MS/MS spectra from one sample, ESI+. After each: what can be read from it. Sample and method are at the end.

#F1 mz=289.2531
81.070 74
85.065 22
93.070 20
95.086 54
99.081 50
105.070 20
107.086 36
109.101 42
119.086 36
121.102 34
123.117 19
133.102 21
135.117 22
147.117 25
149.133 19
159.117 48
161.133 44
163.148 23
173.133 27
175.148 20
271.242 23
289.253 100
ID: The ion is C20H33O+. Estimated probability 1.00. It comes off at 4.4 min.
Assigned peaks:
81.070 C6H9+
85.065 C5H9O+
93.070 C7H9+
95.086 C7H11+
99.081 C6H11O+
105.070 C8H9+
107.086 C8H11+
109.101 C8H13+
119.086 C9H11+
121.102 C9H13+
123.117 C9H15+
133.102 C10H13+
135.117 C10H15+
147.117 C11H15+
149.133 C11H17+
159.117 C12H15+
161.133 C12H17+
163.148 C12H19+
173.133 C13H17+
175.148 C13H19+
271.242 C20H31+ (H2O lost)
289.253 C20H33O+ (precursor)

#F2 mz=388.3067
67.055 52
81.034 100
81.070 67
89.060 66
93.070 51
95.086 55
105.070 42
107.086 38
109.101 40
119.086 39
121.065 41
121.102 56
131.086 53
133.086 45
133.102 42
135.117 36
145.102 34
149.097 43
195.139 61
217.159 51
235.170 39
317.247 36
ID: Ion C21H42NO5+, likely [M+NH4]+ of C21H38O5; structure open. Likely class: Fatty Acyls. Estimated probability 0.95. It comes off at 4.4 min.
Assigned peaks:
67.055 C5H7+
81.034 C5H5O+
81.070 C6H9+
93.070 C7H9+
95.086 C7H11+
105.070 C8H9+
107.086 C8H11+
109.101 C8H13+
119.086 C9H11+
121.065 C8H9O+
121.102 C9H13+
131.086 C10H11+
133.102 C10H13+
135.117 C10H15+
145.102 C11H13+
149.097 C10H13O+
195.139 C12H19O2+
317.247 C21H33O2+ (H9NO3 lost)

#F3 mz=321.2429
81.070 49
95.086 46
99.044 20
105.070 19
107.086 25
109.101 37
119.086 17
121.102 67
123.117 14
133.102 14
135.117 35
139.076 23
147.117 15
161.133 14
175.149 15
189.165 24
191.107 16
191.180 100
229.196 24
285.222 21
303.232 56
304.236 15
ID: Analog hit: Sclareolide | CC1(C)CCCC2(C)C1CCC1(C)OC(=O)CC12 | [M+H]+ | delta +70.0419 | +C4H6O. Formula C20H32O3, [M+H]+. The formula is firmer than the structure. It comes off at 4.5 min.
Assigned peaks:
81.070 C6H9+
95.086 C7H11+
107.086 C8H11+
109.101 C8H13+
119.086 C9H11+
121.102 C9H13+
123.117 C9H15+
133.102 C10H13+
135.117 C10H15+
139.076 C8H11O2+
147.117 C11H15+
161.133 C12H17+
175.149 C13H19+
189.165 C14H21+
191.107 C12H15O2+
191.180 C14H23+
285.222 C20H29O+ (2 H2O lost)
303.232 C20H31O2+ (H2O lost)

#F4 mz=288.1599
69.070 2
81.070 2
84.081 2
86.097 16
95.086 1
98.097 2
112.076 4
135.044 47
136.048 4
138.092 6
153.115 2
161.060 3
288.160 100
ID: Putatively Piperanine (C17H21NO3, [M+H]+): O=C(C=CCCc1ccc2c(c1)OCO2)N1CCCCC1. It comes off at 4.5 min.
Assigned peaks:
69.070 C5H9+
84.081 C5H10N+ tetrahydropyridinium (piperidine type)
86.097 C5H12N+ (*N1CCCCC1)
98.097 C6H12N+
112.076 C6H10NO+ (*C(=O)N1CCCCC1)
135.044 C8H7O2+ methylenedioxybenzyl or methoxybenzoyl
138.092 C8H12NO+ (*C=CC(=O)N1CCCCC1)
161.060 C10H9O2+
288.160 C17H22NO3+ (precursor)

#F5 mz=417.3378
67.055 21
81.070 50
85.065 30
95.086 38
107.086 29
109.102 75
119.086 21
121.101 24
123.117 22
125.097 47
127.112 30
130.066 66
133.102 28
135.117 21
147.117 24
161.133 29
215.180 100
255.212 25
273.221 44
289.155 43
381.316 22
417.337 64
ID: The ion is C27H45O3+. Estimated probability 0.93. It comes off at 4.6 min.
Assigned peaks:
67.055 C5H7+
81.070 C6H9+
85.065 C5H9O+
95.086 C7H11+
107.086 C8H11+
109.102 C8H13+
119.086 C9H11+
121.101 C9H13+
123.117 C9H15+
125.097 C8H13O+
127.112 C8H15O+
133.102 C10H13+
135.117 C10H15+
147.117 C11H15+
161.133 C12H17+
215.180 C16H23+
255.212 C19H27+
273.221 C19H29O+
381.316 C27H41O+ (2 H2O lost)
417.337 C27H45O3+ (precursor)

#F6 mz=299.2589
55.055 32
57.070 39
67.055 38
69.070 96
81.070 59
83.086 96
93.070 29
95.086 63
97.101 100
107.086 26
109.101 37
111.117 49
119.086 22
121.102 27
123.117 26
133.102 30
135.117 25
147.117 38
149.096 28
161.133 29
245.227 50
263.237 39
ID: The ion is C18H35O3+. Estimated probability 1.00. It comes off at 4.6 min.
Assigned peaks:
55.055 C4H7+
57.070 C4H9+
67.055 C5H7+
69.070 C5H9+
81.070 C6H9+
83.086 C6H11+
93.070 C7H9+
95.086 C7H11+
97.101 C7H13+
107.086 C8H11+
109.101 C8H13+
111.117 C8H15+
119.086 C9H11+
121.102 C9H13+
123.117 C9H15+
133.102 C10H13+
135.117 C10H15+
147.117 C11H15+
149.096 C10H13O+
161.133 C12H17+
245.227 C18H29+ (3 H2O lost)
263.237 C18H31O+ (2 H2O lost)

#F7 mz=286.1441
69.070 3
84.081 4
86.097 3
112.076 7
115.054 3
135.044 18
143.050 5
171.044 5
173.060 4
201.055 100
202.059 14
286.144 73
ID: [M+H]+, C17H19NO3, O=C(C=CC=Cc1ccc2c(c1)OCO2)N1CCCCC1, Piperine [level 2]. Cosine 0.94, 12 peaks. It comes off at 4.6 min.
Assigned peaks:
69.070 C5H9+
84.081 C5H10N+ tetrahydropyridinium (piperidine type)
86.097 C5H12N+ (*N1CCCCC1)
112.076 C6H10NO+ (*C(=O)N1CCCCC1)
115.054 C9H7+
135.044 C8H7O2+
143.050 C10H7O+
171.044 C11H7O2+
173.060 C11H9O2+ (*C=CC=Cc1ccc2c(c1)OCO2)
201.055 C12H9O3+ (*C(=O)C=CC=Cc1ccc2c(c1)OCO2)
286.144 C17H20NO3+ (precursor)

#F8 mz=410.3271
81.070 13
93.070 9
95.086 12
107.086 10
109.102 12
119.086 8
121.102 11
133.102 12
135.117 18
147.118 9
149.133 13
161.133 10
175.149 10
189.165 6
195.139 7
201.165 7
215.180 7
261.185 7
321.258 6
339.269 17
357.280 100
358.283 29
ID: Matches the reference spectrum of Deoxycholic acid. Formula C24H40O4, ion [M+NH4]+, structure CC(CCC(=O)O)C1CCC2C3CCC4CC(O)CCC4(C)C3CC(O)C12C. Could also be ChenoDeoxyCholic acid (CC(CCC(=O)O)C1CCC2C3C(O)CC4CC(O)CCC4(C)C3CCC12C). It comes off at 4.6 min.
Assigned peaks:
81.070 C6H9+
93.070 C7H9+
95.086 C7H11+
107.086 C8H11+
109.102 C8H13+
119.086 C9H11+
121.102 C9H13+
133.102 C10H13+
135.117 C10H15+
147.118 C11H15+
149.133 C11H17+
161.133 C12H17+
175.149 C13H19+
189.165 C14H21+
195.139 C12H19O2+
201.165 C15H21+
215.180 C16H23+
321.258 C24H33+ (H11NO4 lost)
339.269 C24H35O+ (H9NO3 lost)
357.280 C24H37O2+ (2 H2O + NH3 lost)

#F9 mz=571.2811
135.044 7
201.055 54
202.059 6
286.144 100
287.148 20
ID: The ion is C34H39N2O6+. Estimated probability 1.00. It comes off at 4.6 min.
Assigned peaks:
135.044 C8H7O2+
201.055 C12H9O3+
286.144 C17H20NO3+

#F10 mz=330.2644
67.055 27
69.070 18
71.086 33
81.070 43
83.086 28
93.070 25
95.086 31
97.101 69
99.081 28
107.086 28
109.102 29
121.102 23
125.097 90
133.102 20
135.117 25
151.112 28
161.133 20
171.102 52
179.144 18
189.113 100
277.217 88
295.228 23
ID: The ion is C18H36NO4+. Estimated probability 1.00. It comes off at 4.6 min.
Assigned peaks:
67.055 C5H7+
69.070 C5H9+
71.086 C5H11+
81.070 C6H9+
83.086 C6H11+
93.070 C7H9+
95.086 C7H11+
97.101 C7H13+
99.081 C6H11O+
107.086 C8H11+
109.102 C8H13+
121.102 C9H13+
125.097 C8H13O+
133.102 C10H13+
135.117 C10H15+
151.112 C10H15O+
161.133 C12H17+
171.102 C9H15O3+
179.144 C12H19O+
189.113 C9H17O4+
277.217 C18H29O2+ (2 H2O + NH3 lost)
295.228 C18H31O3+ (H2O + NH3 lost)

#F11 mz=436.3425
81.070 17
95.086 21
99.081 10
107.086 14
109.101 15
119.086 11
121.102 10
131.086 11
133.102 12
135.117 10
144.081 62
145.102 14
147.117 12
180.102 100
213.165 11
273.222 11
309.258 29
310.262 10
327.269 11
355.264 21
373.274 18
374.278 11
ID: Best ion formula, uncertain: C26H46NO4+. Estimated probability 0.90. It comes off at 4.6 min.
Assigned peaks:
81.070 C6H9+
95.086 C7H11+
99.081 C6H11O+
107.086 C8H11+
109.101 C8H13+
119.086 C9H11+
121.102 C9H13+
131.086 C10H11+
133.102 C10H13+
135.117 C10H15+
145.102 C11H13+
147.117 C11H15+
180.102 C10H14NO2+
213.165 C16H21+
273.222 C19H29O+
309.258 C23H33+
327.269 C23H35O+
355.264 C24H35O2+ (C2H11NO2 lost)
373.274 C24H37O3+ (C2H9NO lost)

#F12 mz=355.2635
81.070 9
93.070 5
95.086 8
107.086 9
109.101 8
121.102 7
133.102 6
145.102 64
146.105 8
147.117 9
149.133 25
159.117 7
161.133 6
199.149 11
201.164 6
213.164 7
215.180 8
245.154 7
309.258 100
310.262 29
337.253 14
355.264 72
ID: The ion is C24H35O2+. Estimated probability 1.00. It comes off at 4.7 min.
Assigned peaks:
81.070 C6H9+
93.070 C7H9+
95.086 C7H11+
107.086 C8H11+
109.101 C8H13+
121.102 C9H13+
133.102 C10H13+
145.102 C11H13+
147.117 C11H15+
149.133 C11H17+
159.117 C12H15+
161.133 C12H17+
199.149 C15H19+
201.164 C15H21+
213.164 C16H21+
215.180 C16H23+
245.154 C16H21O2+
309.258 C23H33+ (CH2O2 lost)
337.253 C24H33O+ (H2O lost)
355.264 C24H35O2+ (precursor)

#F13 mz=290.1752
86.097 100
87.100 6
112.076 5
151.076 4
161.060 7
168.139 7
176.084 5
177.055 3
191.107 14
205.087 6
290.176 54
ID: C17H23NO3, seen as [M+H]+. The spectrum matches Tetrahydropiperine, O=C(CCCCc1ccc2c(c1)OCO2)N1CCCCC1 (MSI level 2). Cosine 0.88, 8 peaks. It comes off at 4.7 min.
Assigned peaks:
86.097 C5H12N+ (*N1CCCCC1)
112.076 C6H10NO+ (*C(=O)N1CCCCC1)
161.060 C10H9O2+
168.139 C10H18NO+ (*CCCCC(=O)N1CCCCC1)
205.087 C12H13O3+ (*C(=O)CCCCc1ccc2c(c1)OCO2)
290.176 C17H24NO3+ (precursor)

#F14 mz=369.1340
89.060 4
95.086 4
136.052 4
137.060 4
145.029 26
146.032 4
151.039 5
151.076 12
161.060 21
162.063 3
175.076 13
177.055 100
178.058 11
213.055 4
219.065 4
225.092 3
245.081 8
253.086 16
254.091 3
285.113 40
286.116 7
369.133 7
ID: C21H20O6, seen as [M+H]+. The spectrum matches curcumin, COc1cc(C=CC(=O)CC(=O)C=Cc2ccc(O)c(OC)c2)ccc1O (MSI level 2). Ambiguous: COc1cc(C=CC(=O)C=C(O)C=Cc2ccc(O)c(OC)c2)ccc1O fits too. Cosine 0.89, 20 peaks. It comes off at 4.7 min.
Assigned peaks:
137.060 C8H9O2+
145.029 C9H5O2+
151.039 C8H7O3+
151.076 C9H11O2+
161.060 C10H9O2+
175.076 C11H11O2+
177.055 C10H9O3+
213.055 C13H9O3+
219.065 C12H11O4+
245.081 C14H13O4+
253.086 C16H13O3+
285.113 C17H17O4+ (C4H4O2 lost)
369.133 C21H21O6+ (precursor)

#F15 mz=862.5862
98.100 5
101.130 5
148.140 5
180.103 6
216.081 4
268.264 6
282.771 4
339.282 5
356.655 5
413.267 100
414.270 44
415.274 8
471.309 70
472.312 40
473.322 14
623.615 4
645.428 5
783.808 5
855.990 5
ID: Not annotated. It comes off at 4.7 min.

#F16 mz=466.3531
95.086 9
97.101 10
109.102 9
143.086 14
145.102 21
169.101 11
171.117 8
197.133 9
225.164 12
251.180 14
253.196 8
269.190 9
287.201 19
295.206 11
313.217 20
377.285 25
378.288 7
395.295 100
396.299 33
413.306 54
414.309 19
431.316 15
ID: Ion C27H48NO5+, likely [M+NH4]+ of C27H44O5; structure open. Estimated probability 0.98. It comes off at 4.7 min.
Assigned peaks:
95.086 C7H11+
97.101 C7H13+
109.102 C8H13+
143.086 C11H11+
145.102 C11H13+
169.101 C13H13+
171.117 C13H15+
197.133 C15H17+
225.164 C17H21+
251.180 C19H23+
253.196 C19H25+
377.285 C27H37O+ (H11NO4 lost)
395.295 C27H39O2+ (H9NO3 lost)
413.306 C27H41O3+ (2 H2O + NH3 lost)
431.316 C27H43O4+ (H2O + NH3 lost)
Candidates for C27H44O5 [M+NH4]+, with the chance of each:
3alpha,12alpha-Dihydroxy-7-oxo-5beta-cholestan-26-oic acid, CC(CCCC(C)C1CCC2C3C(=O)CC4CC(O)CCC4(C)C3CC(O)C12C)C(=O)O 0.15
CC1(C)CCC(C(C)(O)C2CCC3(O)C4=CCC5CC(O)C(O)CC5(C)C4CCC23C)O1 0.04
something else 0.81

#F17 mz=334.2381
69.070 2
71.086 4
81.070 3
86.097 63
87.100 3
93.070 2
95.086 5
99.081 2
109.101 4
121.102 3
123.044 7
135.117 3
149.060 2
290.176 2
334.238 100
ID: The ion is C20H32NO3+. Likely class: Piperidines. Estimated probability 0.96. It comes off at 4.7 min.
Assigned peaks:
71.086 C5H11+
81.070 C6H9+
86.097 C5H12N+
95.086 C7H11+
109.101 C8H13+
121.102 C9H13+
123.044 C7H7O2+
135.117 C10H15+
334.238 C20H32NO3+ (precursor)

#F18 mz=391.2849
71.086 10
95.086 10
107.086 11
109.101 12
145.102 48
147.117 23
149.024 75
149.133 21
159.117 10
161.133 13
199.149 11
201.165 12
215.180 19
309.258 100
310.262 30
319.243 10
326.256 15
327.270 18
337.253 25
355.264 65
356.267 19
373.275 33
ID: [M+H]+ of C24H38O4. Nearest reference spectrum 12-Ketolithocholic acid, CC(CCC(=O)O)C1CCC2C3CCC4CC(O)CCC4(C)C3CC(=O)C12C; the fit is partial, so an isomer is as likely. It comes off at 4.7 min.
Assigned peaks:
95.086 C7H11+
107.086 C8H11+
109.101 C8H13+
145.102 C11H13+
147.117 C11H15+
149.133 C11H17+
159.117 C12H15+
161.133 C12H17+
199.149 C15H19+
201.165 C15H21+
215.180 C16H23+
309.258 C23H33+ (CH6O4 lost)
319.243 C24H31+ (H8O4 lost)
327.270 C23H35O+ (CH2O2 + H2O lost)
337.253 C24H33O+ (3 H2O lost)
355.264 C24H35O2+ (2 H2O lost)
373.275 C24H37O3+ (H2O lost)

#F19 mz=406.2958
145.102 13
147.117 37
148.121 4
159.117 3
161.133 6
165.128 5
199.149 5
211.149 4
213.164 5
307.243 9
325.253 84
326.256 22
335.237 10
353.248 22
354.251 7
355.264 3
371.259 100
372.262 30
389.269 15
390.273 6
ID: The ion is C24H40NO4+. Likely class: Steroids and steroid derivatives. Estimated probability 1.00. It comes off at 4.7 min.
Assigned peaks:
145.102 C11H13+
147.117 C11H15+
161.133 C12H17+
165.128 C11H17O+
199.149 C15H19+
211.149 C16H19+
213.164 C16H21+
307.243 C23H31+ (CH9NO4 lost)
325.253 C23H33O+ (CH7NO3 lost)
335.237 C24H31O+ (H9NO3 lost)
353.248 C24H33O2+ (2 H2O + NH3 lost)
371.259 C24H35O3+ (H2O + NH3 lost)
389.269 C24H37O4+ (NH3 lost)

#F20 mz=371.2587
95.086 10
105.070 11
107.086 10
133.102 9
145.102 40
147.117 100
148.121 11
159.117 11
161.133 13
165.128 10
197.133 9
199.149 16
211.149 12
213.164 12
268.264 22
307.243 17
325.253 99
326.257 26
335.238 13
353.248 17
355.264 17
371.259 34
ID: The ion is C24H35O3+. Estimated probability 1.00. It comes off at 4.8 min.
Assigned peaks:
95.086 C7H11+
105.070 C8H9+
107.086 C8H11+
133.102 C10H13+
145.102 C11H13+
147.117 C11H15+
159.117 C12H15+
161.133 C12H17+
165.128 C11H17O+
197.133 C15H17+
199.149 C15H19+
211.149 C16H19+
213.164 C16H21+
307.243 C23H31+ (CH2O2 + H2O lost)
325.253 C23H33O+ (CH2O2 lost)
335.238 C24H31O+ (2 H2O lost)
353.248 C24H33O2+ (H2O lost)
371.259 C24H35O3+ (precursor)

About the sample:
Source: Homo sapiens
Mass spectrometer: Q Exactive
Preparation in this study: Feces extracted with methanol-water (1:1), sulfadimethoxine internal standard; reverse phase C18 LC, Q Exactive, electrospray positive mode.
Material form: lyophilized
Material: feces
Extract: methanol-water (1:1)
Treatment: vegan diet
Method: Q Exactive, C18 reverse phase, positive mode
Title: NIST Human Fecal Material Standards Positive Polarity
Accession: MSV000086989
